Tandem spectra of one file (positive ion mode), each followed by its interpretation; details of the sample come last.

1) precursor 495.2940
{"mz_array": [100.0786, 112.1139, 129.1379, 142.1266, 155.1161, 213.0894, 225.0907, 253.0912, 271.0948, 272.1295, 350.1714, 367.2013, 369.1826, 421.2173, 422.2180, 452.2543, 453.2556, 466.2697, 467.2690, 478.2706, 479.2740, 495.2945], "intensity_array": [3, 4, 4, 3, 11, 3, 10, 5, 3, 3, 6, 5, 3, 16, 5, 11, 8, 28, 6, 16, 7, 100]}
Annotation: Fragment formulas: 478.2706 C28H36N3O4+, 466.2697 C27H36N3O4+. Ion C28H39N4O4+, likely [M+H]+ of C28H38N4O4; structure open. (p = 0.92). Retention 2.7 min.
Candidates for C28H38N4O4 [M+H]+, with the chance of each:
  O=C1CC2NCCCNCCCCN(CCCN1)C(=O)CCc1ccc(O)c(c1)Oc1ccc2cc1 (in silico): 0.14
  O=C1CC2NCCCNCCCCN(CCCN1)C(=O)C(Cc1ccc(O)cc1)c1cc2ccc1O (in silico): 0.03
  not listed: 0.83

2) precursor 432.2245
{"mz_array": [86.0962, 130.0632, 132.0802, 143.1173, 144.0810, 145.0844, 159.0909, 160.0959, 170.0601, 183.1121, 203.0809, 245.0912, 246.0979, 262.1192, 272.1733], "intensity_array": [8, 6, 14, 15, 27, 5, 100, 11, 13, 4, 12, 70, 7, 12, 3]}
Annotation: Fragments: 245.0912 C13H13N2O3+, 170.0601 C11H8NO+, 159.0909 C10H11N2+, 144.0810 C10H10N+, 143.1173 C7H15N2O+, 132.0802 C9H10N+. Ion C21H30N5O5+, likely [M+H]+ of C21H29N5O5; structure open. Likely class: Polypeptides. (p = 0.97). Retention 3.2 min.

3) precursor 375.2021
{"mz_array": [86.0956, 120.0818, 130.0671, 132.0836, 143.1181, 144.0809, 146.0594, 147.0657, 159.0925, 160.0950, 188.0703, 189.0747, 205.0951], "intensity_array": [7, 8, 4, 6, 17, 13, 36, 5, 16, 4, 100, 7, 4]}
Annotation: Ion C19H27N4O4+, likely [M+H]+ of C19H26N4O4; structure open. (p = 0.97). Retention 3.4 min.
Candidates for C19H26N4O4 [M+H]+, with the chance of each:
  CC(C)CC(NC(=O)CN)C(=O)NC(Cc1c[nH]c2ccccc12)C(=O)O: 0.07
  CCC(C)C(NC(=O)CN)C(=O)NC(Cc1c[nH]c2ccccc12)C(=O)O: 0.04
  not listed: 0.89

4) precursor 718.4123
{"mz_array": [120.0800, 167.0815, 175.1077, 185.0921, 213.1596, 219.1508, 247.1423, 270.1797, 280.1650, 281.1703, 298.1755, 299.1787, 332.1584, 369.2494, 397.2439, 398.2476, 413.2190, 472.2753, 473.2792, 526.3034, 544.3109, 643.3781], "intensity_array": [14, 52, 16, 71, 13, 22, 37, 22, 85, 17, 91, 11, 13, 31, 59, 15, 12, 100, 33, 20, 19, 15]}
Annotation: Ion C35H56N7O9+, likely [M+H]+ of C35H55N7O9; structure open. Likely class: Polypeptides. (p = 0.95). Retention 3.7 min.
Candidates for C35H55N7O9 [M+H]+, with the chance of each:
  CC(C)CC(NC(=O)C(CO)NC(=O)C1CCCN1C(=O)C(Cc1ccccc1)NC(=O)C(N)C(C)C)C(=O)NC(C(=O)NCC(=O)O)C(C)C (in silico): 0.14
  not listed: 0.86

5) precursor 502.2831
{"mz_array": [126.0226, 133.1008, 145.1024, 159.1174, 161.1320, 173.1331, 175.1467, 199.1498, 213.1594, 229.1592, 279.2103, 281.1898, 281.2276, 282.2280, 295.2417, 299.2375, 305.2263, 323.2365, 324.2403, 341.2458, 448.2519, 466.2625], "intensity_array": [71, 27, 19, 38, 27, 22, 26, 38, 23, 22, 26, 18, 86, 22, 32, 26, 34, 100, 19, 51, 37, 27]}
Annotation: Fragment formulas: 341.2458 C23H33O2+, 323.2365 C23H31O+, 126.0226 C2H8NO3S+. Ion C25H44NO7S+, likely [M+H]+ of C25H43NO7S; structure open. Likely class: Steroids and steroid derivatives. (p = 0.97). Retention 3.7 min.
Candidates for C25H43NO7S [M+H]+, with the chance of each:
  CC(CC(=O)NCCS(=O)(=O)O)C1CCC2C3C(O)C(O)C4CC(O)CCC4(C)C3CCC12C (in silico): 0.21
  CC12CCC(O)CC1CC(O)C1C2CC(O)C2(C)C(CCCC(=O)NCCS(=O)(=O)O)CCC12: 0.05
  CC(CC(=O)NCCS(=O)(=O)O)C1CCC2C3C(O)CC4CC(O)CCC4(C)C3CC(O)C12C: 0.03
  not listed: 0.71

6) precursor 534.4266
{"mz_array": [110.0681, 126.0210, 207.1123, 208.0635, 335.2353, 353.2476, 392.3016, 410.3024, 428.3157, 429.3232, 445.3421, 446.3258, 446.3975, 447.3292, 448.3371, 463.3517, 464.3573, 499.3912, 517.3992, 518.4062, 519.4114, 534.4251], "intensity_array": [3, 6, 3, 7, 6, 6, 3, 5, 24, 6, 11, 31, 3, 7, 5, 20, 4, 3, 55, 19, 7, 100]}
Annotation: Best ion formula, uncertain: C31H56N3O4+. (p = 0.85). Retention 3.7 min.

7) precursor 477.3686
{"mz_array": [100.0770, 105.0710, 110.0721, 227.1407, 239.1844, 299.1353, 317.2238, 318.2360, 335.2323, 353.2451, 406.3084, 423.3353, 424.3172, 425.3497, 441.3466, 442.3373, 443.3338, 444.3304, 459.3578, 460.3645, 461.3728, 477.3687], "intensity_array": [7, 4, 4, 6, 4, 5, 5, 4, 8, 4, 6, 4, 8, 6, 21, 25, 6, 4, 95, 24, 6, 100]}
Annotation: Ion C28H49N2O4+, likely [M+H]+ of C28H48N2O4; structure open. Likely class: Steroids and steroid derivatives. (p = 0.92). Retention 4.1 min.
Candidates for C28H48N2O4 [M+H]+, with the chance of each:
  CC(CCC(=O)NCCCCN)C1CCC2C3C(=O)CC4CC(O)CCC4(C)C3CC(O)C12C (in silico): 0.14
  not listed: 0.86

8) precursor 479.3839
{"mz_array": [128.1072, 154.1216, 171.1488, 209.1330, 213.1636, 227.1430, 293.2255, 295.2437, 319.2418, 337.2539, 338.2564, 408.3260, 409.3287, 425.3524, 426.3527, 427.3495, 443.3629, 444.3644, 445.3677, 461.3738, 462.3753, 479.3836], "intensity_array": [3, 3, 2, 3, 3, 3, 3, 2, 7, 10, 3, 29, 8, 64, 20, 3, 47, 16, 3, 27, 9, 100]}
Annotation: [M+H]+ of C28H50N2O4: Putrescine-CA, CC(CCC(=O)NCCCCN)C1CCC2C3C(O)CC4CC(O)CCC4(C)C3CC(O)C12C, or an isomer much like it. Likely class: Steroids and steroid derivatives. (p = 0.91). Retention 4.4 min.
Candidates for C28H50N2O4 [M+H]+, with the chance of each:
  Putrescine-CA, CC(CCC(=O)NCCCCN)C1CCC2C3C(O)CC4CC(O)CCC4(C)C3CC(O)C12C: 0.49
  CC(CCC(=O)NCCCCN)C1CCC2C3C(O)C(O)C4CC(O)CCC4(C)C3CCC12C (in silico): 0.03
  not listed: 0.48

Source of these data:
Species: Mus musculus
Mass spectrometer: impact
Extract: methanol-water (1:1)
Material: caecum tissue
Health: healthy
Method: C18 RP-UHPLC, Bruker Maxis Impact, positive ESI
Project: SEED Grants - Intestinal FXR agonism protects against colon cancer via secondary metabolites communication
